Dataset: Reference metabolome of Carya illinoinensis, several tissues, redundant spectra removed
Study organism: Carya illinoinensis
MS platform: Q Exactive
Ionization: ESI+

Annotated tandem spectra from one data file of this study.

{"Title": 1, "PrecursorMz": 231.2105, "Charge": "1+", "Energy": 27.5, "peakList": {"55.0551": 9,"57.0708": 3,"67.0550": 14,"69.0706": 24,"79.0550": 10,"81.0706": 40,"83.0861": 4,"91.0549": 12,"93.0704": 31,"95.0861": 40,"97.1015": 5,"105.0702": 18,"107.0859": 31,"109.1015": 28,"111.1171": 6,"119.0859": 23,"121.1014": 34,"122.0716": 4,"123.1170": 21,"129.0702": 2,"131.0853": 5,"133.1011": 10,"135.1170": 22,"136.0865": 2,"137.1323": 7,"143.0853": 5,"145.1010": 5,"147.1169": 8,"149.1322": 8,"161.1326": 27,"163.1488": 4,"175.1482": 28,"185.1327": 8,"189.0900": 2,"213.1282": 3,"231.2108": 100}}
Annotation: The ion is C17H27+. (p = 1.00).
Peak formulas, by exact mass: 55.0551 = C4H7+ loss of C13H20; 57.0708 = C4H9+ loss of C13H18; 67.0550 = C5H7+ loss of C12H20; 69.0706 = C5H9+ loss of C12H18; 79.0550 = C6H7+ loss of C11H20; 81.0706 = C6H9+ loss of C11H18; 83.0861 = C6H11+ loss of C11H16; 91.0549 = C7H7+ loss of C10H20; 93.0704 = C7H9+ loss of C10H18; 95.0861 = C7H11+ loss of C10H16; 97.1015 = C7H13+ loss of C10H14; 105.0702 = C8H9+ loss of C9H18; 107.0859 = C8H11+ loss of C9H16; 109.1015 = C8H13+ loss of C9H14; 111.1171 = C8H15+ loss of C9H12; 119.0859 = C9H11+ loss of C8H16; 121.1014 = C9H13+ loss of C8H14; 123.1170 = C9H15+ loss of C8H12; 131.0853 = C10H11+ loss of C7H16; 133.1011 = C10H13+ loss of C7H14; 135.1170 = C10H15+ loss of C7H12; 137.1323 = C10H17+ loss of C7H10; 145.1010 = C11H13+ loss of C6H14; 147.1169 = C11H15+ loss of C6H12; 149.1322 = C11H17+ loss of C6H10; 161.1326 = C12H17+ loss of C5H10; 163.1488 = C12H19+ loss of C5H8; 175.1482 = C13H19+ loss of C4H8; 231.2108 = C17H27+ (precursor)
Ranked candidates for C17H28O [M+H-H2O]+: 0.11 OC1(C2CCC3CCCCC3C2)C2CCCCC21; 0.05 8-(cyclohepten-1-yl)spiro[4.5]decan-8-ol, OC1(C2=CCCCCC2)CCC2(CCCC2)CC1; 0.04 di(cycloocten-1-yl)methanol, OC(C1=CCCCCCC1)C1=CCCCCCC1; 0.80 none of these

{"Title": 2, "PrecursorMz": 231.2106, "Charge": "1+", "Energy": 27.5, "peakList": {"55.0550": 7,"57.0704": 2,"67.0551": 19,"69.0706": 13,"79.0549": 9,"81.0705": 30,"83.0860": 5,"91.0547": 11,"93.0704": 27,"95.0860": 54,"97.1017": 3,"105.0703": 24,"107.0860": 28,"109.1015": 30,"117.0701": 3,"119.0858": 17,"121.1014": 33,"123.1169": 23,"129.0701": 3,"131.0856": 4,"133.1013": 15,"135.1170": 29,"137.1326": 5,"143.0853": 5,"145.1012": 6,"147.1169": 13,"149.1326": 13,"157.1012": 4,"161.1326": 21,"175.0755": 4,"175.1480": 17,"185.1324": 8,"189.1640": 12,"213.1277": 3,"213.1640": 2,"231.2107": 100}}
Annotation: The ion is C17H27+. (p = 1.00).
Peak formulas, by exact mass: 55.0550 = C4H7+ loss of C13H20; 57.0704 = C4H9+ loss of C13H18; 67.0551 = C5H7+ loss of C12H20; 69.0706 = C5H9+ loss of C12H18; 79.0549 = C6H7+ loss of C11H20; 81.0705 = C6H9+ loss of C11H18; 83.0860 = C6H11+ loss of C11H16; 91.0547 = C7H7+ loss of C10H20; 93.0704 = C7H9+ loss of C10H18; 95.0860 = C7H11+ loss of C10H16; 97.1017 = C7H13+ loss of C10H14; 105.0703 = C8H9+ loss of C9H18; 107.0860 = C8H11+ loss of C9H16; 109.1015 = C8H13+ loss of C9H14; 117.0701 = C9H9+ loss of C8H18; 119.0858 = C9H11+ loss of C8H16; 121.1014 = C9H13+ loss of C8H14; 123.1169 = C9H15+ loss of C8H12; 131.0856 = C10H11+ loss of C7H16; 133.1013 = C10H13+ loss of C7H14; 135.1170 = C10H15+ loss of C7H12; 137.1326 = C10H17+ loss of C7H10; 145.1012 = C11H13+ loss of C6H14; 147.1169 = C11H15+ loss of C6H12; 149.1326 = C11H17+ loss of C6H10; 161.1326 = C12H17+ loss of C5H10; 175.1480 = C13H19+ loss of C4H8; 189.1640 = C14H21+ loss of C3H6; 231.2107 = C17H27+ (precursor)

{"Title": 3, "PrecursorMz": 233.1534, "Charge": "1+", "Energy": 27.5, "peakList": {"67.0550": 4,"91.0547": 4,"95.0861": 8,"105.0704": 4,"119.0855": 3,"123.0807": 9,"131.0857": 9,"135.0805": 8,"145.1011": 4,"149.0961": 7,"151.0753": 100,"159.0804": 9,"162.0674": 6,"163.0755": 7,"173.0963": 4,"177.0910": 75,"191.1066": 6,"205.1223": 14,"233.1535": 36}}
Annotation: The ion is C15H21O2+. (p = 1.00).
Peak formulas, by exact mass: 67.0550 = C5H7+ loss of C10H14O2; 95.0861 = C7H11+ loss of C8H10O2; 105.0704 = C8H9+ loss of C7H12O2; 123.0807 = C8H11O+ loss of C7H10O; 131.0857 = C10H11+ loss of C5H10O2; 135.0805 = C9H11O+ loss of C6H10O; 149.0961 = C10H13O+ loss of C5H8O; 151.0753 = C9H11O2+ loss of C6H10; 159.0804 = C11H11O+ loss of C4H10O; 163.0755 = C10H11O2+ loss of C5H10; 177.0910 = C11H13O2+ loss of C4H8; 191.1066 = C12H15O2+ loss of C3H6; 205.1223 = C13H17O2+ loss of C2H4; 233.1535 = C15H21O2+ (precursor)

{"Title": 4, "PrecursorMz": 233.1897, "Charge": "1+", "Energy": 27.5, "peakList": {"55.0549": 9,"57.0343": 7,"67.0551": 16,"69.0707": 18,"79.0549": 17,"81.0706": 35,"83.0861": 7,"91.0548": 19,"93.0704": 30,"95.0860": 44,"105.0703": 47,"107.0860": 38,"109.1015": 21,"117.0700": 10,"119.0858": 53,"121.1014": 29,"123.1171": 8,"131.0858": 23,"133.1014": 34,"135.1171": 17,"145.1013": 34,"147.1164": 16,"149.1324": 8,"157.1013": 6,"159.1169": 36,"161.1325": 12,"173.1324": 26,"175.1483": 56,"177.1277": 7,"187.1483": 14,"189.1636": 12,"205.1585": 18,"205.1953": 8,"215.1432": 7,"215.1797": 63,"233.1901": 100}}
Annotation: The ion is C16H25O+. (p = 1.00).
Peak formulas, by exact mass: 55.0549 = C4H7+ loss of C12H18O; 57.0343 = C3H5O+ loss of C13H20; 67.0551 = C5H7+ loss of C11H18O; 69.0707 = C5H9+ loss of C11H16O; 79.0549 = C6H7+ loss of C10H18O; 81.0706 = C6H9+ loss of C10H16O; 83.0861 = C6H11+ loss of C10H14O; 91.0548 = C7H7+ loss of C9H18O; 93.0704 = C7H9+ loss of C9H16O; 95.0860 = C7H11+ loss of C9H14O; 105.0703 = C8H9+ loss of C8H16O; 107.0860 = C8H11+ loss of C8H14O; 109.1015 = C8H13+ loss of C8H12O; 117.0700 = C9H9+ loss of C7H16O; 119.0858 = C9H11+ loss of C7H14O; 121.1014 = C9H13+ loss of C7H12O; 123.1171 = C9H15+ loss of C7H10O; 131.0858 = C10H11+ loss of C6H14O; 133.1014 = C10H13+ loss of C6H12O; 135.1171 = C10H15+ loss of C6H10O; 145.1013 = C11H13+ loss of C5H12O; 147.1164 = C11H15+ loss of C5H10O; 149.1324 = C11H17+ loss of C5H8O; 159.1169 = C12H15+ loss of C4H10O; 161.1325 = C12H17+ loss of C4H8O; 173.1324 = C13H17+ loss of C3H8O; 175.1483 = C13H19+ loss of C3H6O; 177.1277 = C12H17O+ loss of C4H8; 187.1483 = C14H19+ loss of C2H6O; 189.1636 = C14H21+ loss of C2H4O; 205.1585 = C14H21O+ loss of C2H4; 205.1953 = C15H25+ loss of CO; 215.1797 = C16H23+ loss of H2O; 233.1901 = C16H25O+ (precursor)

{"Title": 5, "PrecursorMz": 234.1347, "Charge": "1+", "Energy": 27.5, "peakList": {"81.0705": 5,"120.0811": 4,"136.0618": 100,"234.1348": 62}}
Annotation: The ion is C11H16N5O+. (p = 0.99).
Peak formulas, by exact mass: 81.0705 = C6H9+ loss of C5H7N5O; 120.0811 = C8H10N+ loss of C3H6N4O; 136.0618 = C5H6N5+ loss of C6H10O; 234.1348 = C11H16N5O+ (precursor)

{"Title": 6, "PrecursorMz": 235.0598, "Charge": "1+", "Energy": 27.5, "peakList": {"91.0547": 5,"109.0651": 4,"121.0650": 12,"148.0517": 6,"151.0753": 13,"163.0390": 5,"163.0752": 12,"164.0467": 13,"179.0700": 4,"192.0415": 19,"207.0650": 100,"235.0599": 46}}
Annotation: The ion is C12H11O5+. (p = 0.99).
Peak formulas, by exact mass: 91.0547 = C7H7+ loss of C5H4O5; 121.0650 = C8H9O+ loss of C4H2O4; 151.0753 = C9H11O2+ loss of C3O3; 163.0390 = C9H7O3+ loss of C3H4O2; 163.0752 = C10H11O2+ loss of C2O3; 164.0467 = C9H8O3+•; 192.0415 = C10H8O4+•; 207.0650 = C11H11O4+ loss of CO; 235.0599 = C12H11O5+ (precursor)

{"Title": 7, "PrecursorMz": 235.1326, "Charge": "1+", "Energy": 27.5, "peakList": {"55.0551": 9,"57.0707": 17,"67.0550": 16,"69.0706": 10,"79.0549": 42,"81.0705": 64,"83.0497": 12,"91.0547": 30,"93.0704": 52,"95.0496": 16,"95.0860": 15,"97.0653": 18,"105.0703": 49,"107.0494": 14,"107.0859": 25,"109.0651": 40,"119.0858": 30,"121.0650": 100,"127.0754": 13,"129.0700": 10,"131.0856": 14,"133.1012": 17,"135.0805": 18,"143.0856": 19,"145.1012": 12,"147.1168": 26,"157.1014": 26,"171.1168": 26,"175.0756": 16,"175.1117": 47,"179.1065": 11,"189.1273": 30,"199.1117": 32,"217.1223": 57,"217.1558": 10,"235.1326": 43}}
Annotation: The ion is C14H19O3+. (p = 1.00).
Peak formulas, by exact mass: 55.0551 = C4H7+ loss of C10H12O3; 57.0707 = C4H9+ loss of C10H10O3; 67.0550 = C5H7+ loss of C9H12O3; 69.0706 = C5H9+ loss of C9H10O3; 79.0549 = C6H7+ loss of C8H12O3; 81.0705 = C6H9+ loss of C8H10O3; 83.0497 = C5H7O+ loss of C9H12O2; 91.0547 = C7H7+ loss of C7H12O3; 93.0704 = C7H9+ loss of C7H10O3; 95.0496 = C6H7O+ loss of C8H12O2; 95.0860 = C7H11+ loss of C7H8O3; 97.0653 = C6H9O+ loss of C8H10O2; 105.0703 = C8H9+ loss of C6H10O3; 107.0494 = C7H7O+ loss of C7H12O2; 107.0859 = C8H11+ loss of C6H8O3; 109.0651 = C7H9O+ loss of C7H10O2; 119.0858 = C9H11+ loss of C5H8O3; 121.0650 = C8H9O+ loss of C6H10O2; 127.0754 = C7H11O2+ loss of C7H8O; 129.0700 = C10H9+ loss of C4H10O3; 131.0856 = C10H11+ loss of C4H8O3; 133.1012 = C10H13+ loss of C4H6O3; 135.0805 = C9H11O+ loss of C5H8O2; 143.0856 = C11H11+ loss of C3H8O3; 145.1012 = C11H13+ loss of C3H6O3; 147.1168 = C11H15+ loss of C3H4O3; 157.1014 = C12H13+ loss of C2H6O3; 171.1168 = C13H15+ loss of CH2O2 + H2O; 175.0756 = C11H11O2+ loss of C3H8O; 175.1117 = C12H15O+ loss of C2H4O2; 179.1065 = C11H15O2+ loss of C3H4O; 189.1273 = C13H17O+ loss of CH2O2; 199.1117 = C14H15O+ loss of 2 H2O; 217.1223 = C14H17O2+ loss of H2O; 235.1326 = C14H19O3+ (precursor)

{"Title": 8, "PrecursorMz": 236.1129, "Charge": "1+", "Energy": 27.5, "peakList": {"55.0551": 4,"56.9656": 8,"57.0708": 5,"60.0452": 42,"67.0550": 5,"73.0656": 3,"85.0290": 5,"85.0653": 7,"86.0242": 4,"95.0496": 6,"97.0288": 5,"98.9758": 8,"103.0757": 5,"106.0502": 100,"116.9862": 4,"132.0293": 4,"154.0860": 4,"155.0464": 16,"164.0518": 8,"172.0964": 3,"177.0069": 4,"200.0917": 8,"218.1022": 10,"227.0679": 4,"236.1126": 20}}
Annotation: Ion C9H18NO6+, likely [M+H]+ of C9H17NO6; structure open. (p = 0.97).
Peak formulas, by exact mass: 55.0551 = C4H7+ loss of C5H11NO6; 57.0708 = C4H9+ loss of C5H9NO6; 60.0452 = C2H6NO+ loss of C7H12O5; 67.0550 = C5H7+ loss of C4H11NO6; 85.0290 = C4H5O2+ loss of C5H13NO4; 85.0653 = C5H9O+ loss of C4H9NO5; 86.0242 = C3H4NO2+ loss of C6H14O4; 95.0496 = C6H7O+ loss of C3H11NO5; 97.0288 = C5H5O2+ loss of C4H13NO4; 103.0757 = C5H11O2+ loss of C4H7NO4; 106.0502 = C3H8NO3+ loss of C6H10O3; 132.0293 = C4H6NO4+ loss of C5H12O2; 200.0917 = C9H14NO4+ loss of 2 H2O; 218.1022 = C9H16NO5+ loss of H2O; 236.1126 = C9H18NO6+ (precursor)
Ranked candidates for C9H17NO6 [M+H]+: 0.09 CC(C)(CO)C(O)C(=O)NCC(O)C(=O)O (in silico); 0.03 CC(C)(CO)C(O)C(=O)NC(CO)C(=O)O (in silico); 0.88 none of these

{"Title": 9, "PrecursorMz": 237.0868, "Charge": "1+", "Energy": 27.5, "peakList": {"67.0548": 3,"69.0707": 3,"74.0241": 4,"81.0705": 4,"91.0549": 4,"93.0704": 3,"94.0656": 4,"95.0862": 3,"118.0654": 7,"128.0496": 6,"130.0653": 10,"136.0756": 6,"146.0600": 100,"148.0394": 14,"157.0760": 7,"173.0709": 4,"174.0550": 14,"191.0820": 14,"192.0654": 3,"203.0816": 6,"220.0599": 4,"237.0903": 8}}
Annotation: Ion C11H13N2O4+, likely [M+H]+ of C11H12N2O4; structure open. (p = 0.93).
Peak formulas, by exact mass: 94.0656 = C6H8N+ loss of C5H5NO4; 118.0654 = C8H8N+ loss of C3H5NO4; 128.0496 = C9H6N+ loss of C2H7NO4; 130.0653 = C9H8N+ loss of C2H5NO4; 136.0756 = C8H10NO+ loss of C3H3NO3; 146.0600 = C9H8NO+ loss of C2H5NO3; 148.0394 = C8H6NO2+ loss of C3H7NO2; 157.0760 = C10H9N2+ loss of CH4O4; 174.0550 = C10H8NO2+ loss of CH5NO2; 191.0820 = C10H11N2O2+ loss of CH2O2
Ranked candidates for C11H12N2O4 [M+H]+: 0.21 O=C(O)C1CC2(OO)c3ccccc3NC2N1; 0.11 NC(CC12OOC1Nc1ccccc12)C(=O)O; 0.08 Formylkynurenine, NC(CC(=O)c1ccccc1NC=O)C(=O)O; 0.07 O=C(O)C1CC2c3ccccc3N(O)C2(O)N1; 0.06 2-amino-3-[(3S)-3-hydroperoxyindol-3-yl]propanoic acid, NC(CC1(OO)C=Nc2ccccc21)C(=O)O; 0.47 none of these

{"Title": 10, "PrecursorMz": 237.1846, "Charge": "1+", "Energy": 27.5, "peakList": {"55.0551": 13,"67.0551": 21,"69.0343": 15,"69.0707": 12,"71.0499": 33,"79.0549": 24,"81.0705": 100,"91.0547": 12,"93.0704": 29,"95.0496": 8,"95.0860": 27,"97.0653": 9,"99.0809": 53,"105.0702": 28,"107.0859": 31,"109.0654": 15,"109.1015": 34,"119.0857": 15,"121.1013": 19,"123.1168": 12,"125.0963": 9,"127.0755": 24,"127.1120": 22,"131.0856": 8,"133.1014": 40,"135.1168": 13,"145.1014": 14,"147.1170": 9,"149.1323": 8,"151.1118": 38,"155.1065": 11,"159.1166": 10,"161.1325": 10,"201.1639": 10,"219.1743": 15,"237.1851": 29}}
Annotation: The ion is C15H25O2+. (p = 1.00).
Peak formulas, by exact mass: 55.0551 = C4H7+ loss of C11H18O2; 67.0551 = C5H7+ loss of C10H18O2; 69.0343 = C4H5O+ loss of C11H20O; 69.0707 = C5H9+ loss of C10H16O2; 71.0499 = C4H7O+ loss of C11H18O; 79.0549 = C6H7+ loss of C9H18O2; 81.0705 = C6H9+ loss of C9H16O2; 91.0547 = C7H7+ loss of C8H18O2; 93.0704 = C7H9+ loss of C8H16O2; 95.0496 = C6H7O+ loss of C9H18O; 95.0860 = C7H11+ loss of C8H14O2; 97.0653 = C6H9O+ loss of C9H16O; 99.0809 = C6H11O+ loss of C9H14O; 105.0702 = C8H9+ loss of C7H16O2; 107.0859 = C8H11+ loss of C7H14O2; 109.0654 = C7H9O+ loss of C8H16O; 109.1015 = C8H13+ loss of C7H12O2; 119.0857 = C9H11+ loss of C6H14O2; 121.1013 = C9H13+ loss of C6H12O2; 123.1168 = C9H15+ loss of C6H10O2; 125.0963 = C8H13O+ loss of C7H12O; 127.0755 = C7H11O2+ loss of C8H14; 127.1120 = C8H15O+ loss of C7H10O; 133.1014 = C10H13+ loss of C5H12O2; 135.1168 = C10H15+ loss of C5H10O2; 147.1170 = C11H15+ loss of C4H10O2; 149.1323 = C11H17+ loss of C4H8O2; 151.1118 = C10H15O+ loss of C5H10O; 155.1065 = C9H15O2+ loss of C6H10; 159.1166 = C12H15+ loss of C3H10O2; 161.1325 = C12H17+ loss of C3H8O2; 201.1639 = C15H21+ loss of 2 H2O; 219.1743 = C15H23O+ loss of H2O; 237.1851 = C15H25O2+ (precursor)

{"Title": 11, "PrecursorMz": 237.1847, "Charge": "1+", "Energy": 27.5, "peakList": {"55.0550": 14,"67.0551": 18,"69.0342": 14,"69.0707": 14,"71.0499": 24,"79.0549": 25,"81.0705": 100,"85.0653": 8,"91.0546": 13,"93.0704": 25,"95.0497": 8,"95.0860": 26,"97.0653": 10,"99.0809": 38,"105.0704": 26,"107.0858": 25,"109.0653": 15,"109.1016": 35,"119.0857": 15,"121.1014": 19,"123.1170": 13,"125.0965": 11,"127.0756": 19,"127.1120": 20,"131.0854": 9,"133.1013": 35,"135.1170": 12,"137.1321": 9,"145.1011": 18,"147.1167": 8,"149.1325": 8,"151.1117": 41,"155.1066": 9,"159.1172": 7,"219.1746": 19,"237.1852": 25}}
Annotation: The ion is C15H25O2+. (p = 1.00).
Peak formulas, by exact mass: 55.0550 = C4H7+ loss of C11H18O2; 67.0551 = C5H7+ loss of C10H18O2; 69.0342 = C4H5O+ loss of C11H20O; 69.0707 = C5H9+ loss of C10H16O2; 71.0499 = C4H7O+ loss of C11H18O; 79.0549 = C6H7+ loss of C9H18O2; 81.0705 = C6H9+ loss of C9H16O2; 85.0653 = C5H9O+ loss of C10H16O; 91.0546 = C7H7+ loss of C8H18O2; 93.0704 = C7H9+ loss of C8H16O2; 95.0497 = C6H7O+ loss of C9H18O; 95.0860 = C7H11+ loss of C8H14O2; 97.0653 = C6H9O+ loss of C9H16O; 99.0809 = C6H11O+ loss of C9H14O; 105.0704 = C8H9+ loss of C7H16O2; 107.0858 = C8H11+ loss of C7H14O2; 109.0653 = C7H9O+ loss of C8H16O; 109.1016 = C8H13+ loss of C7H12O2; 119.0857 = C9H11+ loss of C6H14O2; 121.1014 = C9H13+ loss of C6H12O2; 123.1170 = C9H15+ loss of C6H10O2; 125.0965 = C8H13O+ loss of C7H12O; 127.0756 = C7H11O2+ loss of C8H14; 127.1120 = C8H15O+ loss of C7H10O; 133.1013 = C10H13+ loss of C5H12O2; 135.1170 = C10H15+ loss of C5H10O2; 137.1321 = C10H17+ loss of C5H8O2; 147.1167 = C11H15+ loss of C4H10O2; 149.1325 = C11H17+ loss of C4H8O2; 151.1117 = C10H15O+ loss of C5H10O; 155.1066 = C9H15O2+ loss of C6H10; 159.1172 = C12H15+ loss of C3H10O2; 219.1746 = C15H23O+ loss of H2O; 237.1852 = C15H25O2+ (precursor)

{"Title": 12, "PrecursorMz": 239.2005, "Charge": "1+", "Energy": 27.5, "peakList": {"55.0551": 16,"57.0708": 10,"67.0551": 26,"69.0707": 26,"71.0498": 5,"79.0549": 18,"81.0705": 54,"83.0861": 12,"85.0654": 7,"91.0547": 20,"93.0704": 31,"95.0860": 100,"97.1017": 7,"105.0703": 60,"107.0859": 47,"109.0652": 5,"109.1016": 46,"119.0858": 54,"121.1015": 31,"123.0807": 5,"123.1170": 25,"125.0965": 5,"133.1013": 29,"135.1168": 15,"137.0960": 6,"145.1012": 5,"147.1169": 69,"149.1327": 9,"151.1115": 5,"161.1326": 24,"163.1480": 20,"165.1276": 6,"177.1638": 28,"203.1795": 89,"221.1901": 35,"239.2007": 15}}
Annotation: Ion C15H27O2+, likely [M+H]+ of C15H26O2; structure open. (p = 0.96).
Peak formulas, by exact mass: 55.0551 = C4H7+ loss of C11H20O2; 57.0708 = C4H9+ loss of C11H18O2; 67.0551 = C5H7+ loss of C10H20O2; 69.0707 = C5H9+ loss of C10H18O2; 71.0498 = C4H7O+ loss of C11H20O; 79.0549 = C6H7+ loss of C9H20O2; 81.0705 = C6H9+ loss of C9H18O2; 83.0861 = C6H11+ loss of C9H16O2; 85.0654 = C5H9O+ loss of C10H18O; 91.0547 = C7H7+ loss of C8H20O2; 93.0704 = C7H9+ loss of C8H18O2; 95.0860 = C7H11+ loss of C8H16O2; 97.1017 = C7H13+ loss of C8H14O2; 105.0703 = C8H9+ loss of C7H18O2; 107.0859 = C8H11+ loss of C7H16O2; 109.0652 = C7H9O+ loss of C8H18O; 109.1016 = C8H13+ loss of C7H14O2; 119.0858 = C9H11+ loss of C6H16O2; 121.1015 = C9H13+ loss of C6H14O2; 123.0807 = C8H11O+ loss of C7H16O; 123.1170 = C9H15+ loss of C6H12O2; 125.0965 = C8H13O+ loss of C7H14O; 135.1168 = C10H15+ loss of C5H12O2; 137.0960 = C9H13O+ loss of C6H14O; 149.1327 = C11H17+ loss of C4H10O2; 151.1115 = C10H15O+ loss of C5H12O; 161.1326 = C12H17+ loss of C3H10O2; 163.1480 = C12H19+ loss of C3H8O2; 165.1276 = C11H17O+ loss of C4H10O; 177.1638 = C13H21+ loss of C2H6O2; 203.1795 = C15H23+ loss of 2 H2O; 221.1901 = C15H25O+ loss of H2O; 239.2007 = C15H27O2+ (precursor)
